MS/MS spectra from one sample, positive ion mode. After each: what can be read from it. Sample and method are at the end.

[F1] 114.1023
[114.1025, 100] (C5H12N3+ precursor);[97.0759, 31] (C5H9N2+ (loss of NH3));[97.0650, 12];[96.0807, 26];[91.0574, 9];[84.0638, 4];[83.0603, 22] (C4H7N2+ (loss of CH5N));[74.0600, 3];[73.0762, 8] (C3H9N2+ (loss of C2H3N));[72.9373, 8];[72.0810, 18] (C4H10N+ (loss of CH2N2));[72.0446, 5];[71.0688, 4];[71.0607, 9] (C3H7N2+ (loss of C2H5N));[70.0654, 44] (C4H8N+ (loss of CH4N2));[69.0703, 4];[67.0545, 3];[59.0607, 3] (C2H7N2+ (loss of C3H5N));[58.0655, 6] (C3H8N+ (loss of C2H4N2));[56.0500, 8] (C3H6N+ (loss of C2H6N2));[55.0547, 6] (C4H7+ (loss of CH5N3));[54.0344, 4] (C3H4N+ (loss of C2H8N2))
Assignment: The ion is C5H12N3+. Estimated probability 1.00. Retention time: 11.0 min.

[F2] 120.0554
[120.0555, 100] (C6H6N3+ precursor);[111.0552, 1];[106.0398, 4] (C5H4N3+ (loss of CH2));[95.0602, 1];[93.0446, 20] (C5H5N2+ (loss of HCN));[81.0447, 14] (C4H5N2+ (loss of C2HN));[80.0369, 4] (C4H4N2+•);[79.0291, 5] (C4H3N2+ (loss of C2H3N));[68.0497, 3];[66.0341, 1] (C4H4N+ (loss of C2H2N2))
Assignment: The ion is C6H6N3+. Estimated probability 1.00. Retention time: 13.7 min.

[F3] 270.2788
[270.2791, 100] (C17H36NO+ precursor);[247.0267, 1];[189.1007, 1];[186.2215, 1];[161.0836, 1];[159.1571, 2];[158.1538, 41] (C9H20NO+);[121.1010, 1];[103.8803, 1];[83.0855, 1];[74.0603, 1];[71.0857, 32] (C5H11+);[69.0703, 1];[66.0531, 1];[57.0703, 25] (C4H9+);[50.9582, 1]
Assignment: Ion C17H36NO+, likely [M+H]+ of C17H35NO; structure open. Estimated probability 0.97. Retention time: 10.8 min.
Chance of each structure for C17H35NO [M+H]+: N,N-bis(2-ethylhexyl)formamide, CCCCC(CC)CN(C=O)CC(CC)CCCC (15%) | N,N-dioctylformamide, CCCCCCCCN(C=O)CCCCCCCC (6%) | N-octylnonanamide, CCCCCCCCNC(=O)CCCCCCCC (4%) | other (75%)

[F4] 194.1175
[194.1168, 100] (C11H16NO2+ precursor);[182.1670, 2];[176.0807, 3];[153.0762, 2];[152.1427, 3];[152.1178, 4];[151.0979, 2];[136.0866, 4];[136.0467, 2];[135.1165, 3] (C10H15+ (loss of CHNO2));[135.0911, 4];[135.0439, 54] (C8H7O2+ (loss of C3H9N));[124.0868, 3];[112.9666, 2];[111.0916, 2];[107.0850, 2];[93.0698, 5] (C7H9+);[89.0671, 2];[89.0597, 3];[69.0450, 2];[62.0897, 2];[58.0655, 16] (C3H8N+)
Assignment: Ion C11H16NO2+, likely [M+H]+ of C11H15NO2; structure open. Estimated probability 0.98. Retention time: 13.8 min.
Chance of each structure for C11H15NO2 [M+H]+: 1,3-Benzodioxolylbutanamine, CCC(N)Cc1ccc2c(c1)OCO2 (17%) | CNC(C)Cc1cccc(C(=O)O)c1 (in silico) (4%) | other (79%)

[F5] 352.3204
[352.3214, 17] (C22H42NO2+ precursor);[335.2941, 75] (C22H39O2+ (loss of NH3));[317.2820, 23];[151.1486, 9] (C11H19+);[141.1275, 11] (C9H17O+);[137.1324, 11] (C10H17+);[135.1172, 15] (C10H15+);[133.1012, 10] (C10H13+);[123.1169, 38] (C9H15+);[121.1014, 21] (C9H13+);[111.1171, 11] (C8H15+);[109.1010, 68] (C8H13+);[97.1014, 17] (C7H13+);[95.0854, 100] (C7H11+);[93.0702, 11] (C7H9+);[83.0856, 29] (C6H11+);[81.0699, 75] (C6H9+);[71.0860, 15] (C5H11+);[69.0701, 36] (C5H9+);[67.0545, 37] (C5H7+);[57.0704, 15] (C4H9+);[55.0548, 9] (C4H7+)
Assignment: Ion C22H42NO2+, likely [M+NH4]+ of C22H38O2; structure open. Likely class: Fatty Acyls. Estimated probability 0.91. Retention time: 10.7 min.

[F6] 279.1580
[274.8521, 11];[272.3333, 3];[256.8841, 4];[246.8558, 7];[237.9088, 3];[219.8756, 4];[203.8798, 4];[177.0952, 3];[167.0336, 7] (C8H7O4+);[150.0264, 5];[149.0232, 100] (C8H5O3+);[84.9594, 14];[77.1013, 2];[71.0858, 4] (C5H11+);[57.0703, 5] (C4H9+)
Assignment: The ion is C16H23O4+. Estimated probability 0.94. Retention time: 14.5 min.
Chance of each structure for C16H22O4 [M+H]+: Diisobutyl phthalate, CC(C)COC(=O)c1ccccc1C(=O)OCC(C)C (15%) | Octyl hydrogen phthalate, CCCCCCCCOC(=O)c1ccccc1C(=O)O (5%) | MEHP, CCCCC(CC)COC(=O)c1ccccc1C(=O)O (4%) | other (76%)

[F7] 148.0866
[148.0867, 100] (C8H10N3+ precursor);[140.0815, 3];[125.0708, 3];[124.9676, 2];[123.9642, 13];[122.0711, 8] (C6H8N3+ (loss of C2H2));[121.0758, 5] (C7H9N2+ (loss of HCN));[121.0637, 2];[121.0283, 6];[120.0555, 3] (C6H6N3+ (loss of C2H4));[109.0761, 2];[108.0683, 13] (C6H8N2+•);[108.0563, 6] (C5H6N3+ (loss of C3H4));[107.0602, 51] (C6H7N2+ (loss of C2H3N));[106.0400, 6] (C5H4N3+ (loss of C3H6));[105.0446, 6] (C6H5N2+ (loss of C2H5N));[81.0448, 3] (C4H5N2+ (loss of C4H5N));[80.0495, 4] (C5H6N+ (loss of C3H4N2));[79.0293, 2];[67.0293, 33] (C3H3N2+ (loss of C5H7N));[66.0341, 15] (C4H4N+ (loss of C4H6N2));[64.9275, 3]
Assignment: The ion is C8H10N3+. Estimated probability 0.93. Retention time: 11.3 min.

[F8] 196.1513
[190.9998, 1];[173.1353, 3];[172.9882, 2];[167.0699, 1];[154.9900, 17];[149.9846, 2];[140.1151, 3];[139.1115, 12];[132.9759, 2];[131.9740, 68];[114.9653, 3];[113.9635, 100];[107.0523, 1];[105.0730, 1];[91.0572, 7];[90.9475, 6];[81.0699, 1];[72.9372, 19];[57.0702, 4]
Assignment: No confident match or formula. Retention time: 10.5 min.

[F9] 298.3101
[298.3102, 100] (C19H40NO+ precursor);[256.2987, 2] (C17H38N+ (loss of C2H2O));[130.9776, 1];[109.1015, 2] (C8H13+);[97.0638, 1] (C6H9O+);[88.8608, 1];[85.1010, 2] (C6H13+);[74.0602, 11] (C3H8NO+);[71.0859, 1] (C5H11+);[68.0222, 1];[57.0703, 2] (C4H9+);[56.0502, 2] (C3H6N+)
Assignment: Ion C19H40NO+, likely [M+H]+ of C19H39NO; structure open. Estimated probability 0.94. Retention time: 11.1 min.
Chance of each structure for C19H39NO [M+H]+: N-hexadecyl-N-methylacetamide, CCCCCCCCCCCCCCCCN(C)C(C)=O (18%) | other (82%)

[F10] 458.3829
[449.5238, 6];[427.8074, 7];[288.2528, 19] (C16H34NO3+);[270.2426, 100] (C16H32NO2+);[133.0859, 7];[123.0418, 11];[118.1224, 93] (C6H16NO+);[102.0295, 7];[100.1120, 25] (C6H14N+);[89.0596, 11];[83.0855, 35] (C6H11+);[81.0020, 6];[54.8966, 5]
Assignment: The ion is C26H52NO5+. Estimated probability 1.00. Retention time: 10.7 min.

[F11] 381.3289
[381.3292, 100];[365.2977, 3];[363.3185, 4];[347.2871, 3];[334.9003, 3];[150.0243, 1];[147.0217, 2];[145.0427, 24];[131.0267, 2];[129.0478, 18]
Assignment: Not annotated. Retention time: 13.9 min.

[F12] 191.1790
[191.1792, 100] (C14H23+ precursor);[168.9459, 30];[167.9510, 11];[150.0267, 13];[149.1324, 19] (C11H17+ (loss of C3H6));[149.0228, 9];[145.1015, 9];[141.9589, 12];[135.1165, 67] (C10H15+ (loss of C4H8));[133.0645, 15];[126.9723, 9];[121.1010, 59] (C9H13+ (loss of C5H10));[119.0493, 14];[109.1010, 24] (C8H13+ (loss of C6H10));[107.0855, 37] (C8H11+ (loss of C6H12));[105.9627, 14];[97.1011, 12] (C7H13+ (loss of C7H10));[95.0853, 34] (C7H11+ (loss of C7H12));[93.0697, 13] (C7H9+ (loss of C7H14));[83.0856, 21] (C6H11+);[69.0701, 14] (C5H9+);[55.0546, 9] (C4H7+)
Assignment: The ion is C14H23+. Estimated probability 1.00. Retention time: 10.5 min.

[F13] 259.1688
[259.1688, 100] (C17H23O2+ precursor);[240.2711, 3];[203.1062, 42] (C13H15O2+ (loss of C4H8));[199.8920, 3];[188.0826, 12] (C12H12O2+•);[167.0563, 5];[154.9693, 3];[103.8822, 3];[85.1013, 3] (C6H13+);[58.0654, 2];[57.0703, 21] (C4H9+)
Assignment: The ion is C17H23O2+. Estimated probability 0.99. Retention time: 10.5 min.

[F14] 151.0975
[151.0975, 100] (C7H11N4+ precursor);[134.0709, 13] (C7H8N3+ (loss of NH3));[124.0868, 18] (C6H10N3+ (loss of HCN));[122.0711, 22] (C6H8N3+ (loss of CH3N));[113.9634, 6];[111.0790, 73];[111.0200, 9];[110.0712, 61] (C5H8N3+ (loss of C2H3N));[110.0198, 5];[109.1011, 7];[109.0760, 18] (C6H9N2+ (loss of CH2N2));[109.0646, 5];[97.0759, 13] (C5H9N2+ (loss of C2H2N2));[97.0094, 6];[88.0042, 9];[87.0039, 9];[84.0555, 5] (C3H6N3+ (loss of C4H5N));[83.0604, 12] (C4H7N2+ (loss of C3H4N2));[82.0652, 5] (C5H8N+ (loss of C2H3N3));[69.0449, 17] (C3H5N2+ (loss of C4H6N2));[68.0497, 16] (C4H6N+ (loss of C3H5N3));[56.0499, 5] (C3H6N+ (loss of C4H5N3))
Assignment: The ion is C7H11N4+. Estimated probability 0.99. Retention time: 10.8 min.

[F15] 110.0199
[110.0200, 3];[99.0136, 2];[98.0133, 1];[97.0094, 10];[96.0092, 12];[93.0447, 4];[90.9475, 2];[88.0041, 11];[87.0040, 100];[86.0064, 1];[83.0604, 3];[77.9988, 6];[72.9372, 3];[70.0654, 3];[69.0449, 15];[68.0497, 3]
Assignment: Not annotated. Retention time: 13.8 min.

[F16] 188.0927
[188.0926, 96] (C9H10N5+ precursor);[173.0824, 7];[165.0770, 28];[165.0083, 17];[161.0819, 25] (C8H9N4+ (loss of HCN));[148.0866, 42] (C8H10N3+ (loss of CN2));[148.0739, 12] (C7H8N4+•);[147.0789, 58] (C8H9N3+•);[147.0663, 100] (C7H7N4+ (loss of C2H3N));[146.0710, 25] (C8H8N3+ (loss of CH2N2));[134.0711, 7] (C7H8N3+ (loss of C2H2N2));[123.9641, 5];[122.0711, 9] (C6H8N3+ (loss of C3H2N2));[120.0555, 18] (C6H6N3+ (loss of C3H4N2));[107.0602, 29] (C6H7N2+ (loss of C3H3N3));[106.0524, 13] (C6H6N2+•);[106.0401, 19] (C5H4N3+ (loss of C4H6N2));[105.0447, 9] (C6H5N2+ (loss of C3H5N3));[93.0447, 5] (C5H5N2+ (loss of C4H5N3));[81.0447, 5] (C4H5N2+);[66.0341, 6] (C4H4N+);[65.0263, 15] (C4H3N+•)
Assignment: The ion is C9H10N5+. Estimated probability 0.97. Retention time: 11.0 min.

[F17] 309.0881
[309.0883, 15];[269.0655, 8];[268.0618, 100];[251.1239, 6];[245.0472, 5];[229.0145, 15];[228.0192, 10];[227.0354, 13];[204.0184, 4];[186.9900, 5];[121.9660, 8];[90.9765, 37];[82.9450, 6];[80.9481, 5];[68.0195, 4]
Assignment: No annotation. Retention time: 13.9 min.

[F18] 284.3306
[284.3309, 100] (C19H42N+ precursor);[200.0176, 5];[186.2212, 33] (C12H28N+ (loss of C7H14));[169.0018, 5];[137.0583, 5];[102.1276, 6] (C6H16N+);[95.0855, 6];[85.9237, 4];[57.0703, 15] (C4H9+)
Assignment: The ion is C19H42N+. Estimated probability 1.00. Retention time: 10.5 min.

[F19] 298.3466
[298.3467, 100] (C20H44N+ precursor);[280.2343, 3];[201.1953, 3];[186.2215, 20] (C12H28N+);[123.0804, 3];[95.0852, 6];[83.0853, 5] (C6H11+);[81.0697, 4];[71.0858, 6] (C5H11+);[57.0702, 11] (C4H9+)
Assignment: The ion is C20H44N+. Likely class: Organonitrogen compounds. Estimated probability 0.99. Retention time: 10.5 min.

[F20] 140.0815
[140.0816, 59] (C6H10N3O+ precursor);[131.9740, 3];[123.0914, 7];[122.0711, 68] (C6H8N3+ (loss of H2O));[116.9717, 82];[113.9634, 5];[112.0869, 3];[99.0915, 5];[99.0746, 3];[99.0551, 16] (C4H7N2O+ (loss of C2H3N));[98.9612, 5];[98.0959, 3];[98.0711, 100] (C4H8N3+ (loss of C2H2O));[97.0760, 9] (C5H9N2+ (loss of HNCO));[95.0602, 5] (C5H7N2+ (loss of CH3NO));[82.0652, 5] (C5H8N+ (loss of CH2N2O));[72.9373, 5];[71.0606, 4];[58.0291, 11] (C2H4NO+ (loss of C4H6N2));[57.9352, 12];[57.0451, 5] (C2H5N2+ (loss of C4H5NO));[56.0499, 6] (C3H6N+ (loss of C3H4N2O))
Assignment: Ion C6H10N3O+, likely [M+H]+ of C6H9N3O; structure open. Estimated probability 0.98. Retention time: 11.3 min.

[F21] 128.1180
[128.1180, 23] (C6H14N3+ precursor);[118.9672, 1];[112.0949, 4];[111.0916, 100] (C6H11N2+ (loss of NH3));[100.0869, 3];[97.0758, 4] (C5H9N2+ (loss of CH5N));[88.0757, 2];[87.0916, 2];[86.0964, 2];[86.0713, 2];[86.0602, 5];[85.0759, 4];[84.0809, 4] (C5H10N+ (loss of CH4N2));[83.0605, 3] (C4H7N2+ (loss of C2H7N));[70.0653, 25] (C4H8N+ (loss of C2H6N2));[69.0701, 2];[68.0498, 1] (C4H6N+ (loss of C2H8N2));[59.9307, 1];[59.0606, 3];[58.0655, 6] (C3H8N+ (loss of C3H6N2));[56.0499, 2] (C3H6N+ (loss of C3H8N2));[55.0547, 1] (C4H7+ (loss of C2H7N3))
Assignment: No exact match. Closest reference: 1-Methylhistamine, Cn1cnc(CCN)c1 ([M+H]+ 126.1026), shifted by +2.0157 (+H2). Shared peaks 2, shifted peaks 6. That gives C6H13N3 ([M+H]+). The formula is firmer than the structure. Retention time: 10.8 min.

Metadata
Instrument: Q Exactive
This injection: method: positive mode, C18 column, Q Exactive; run type: blank
Study: HIV-Associated Neurocognitive Disorder Column Test
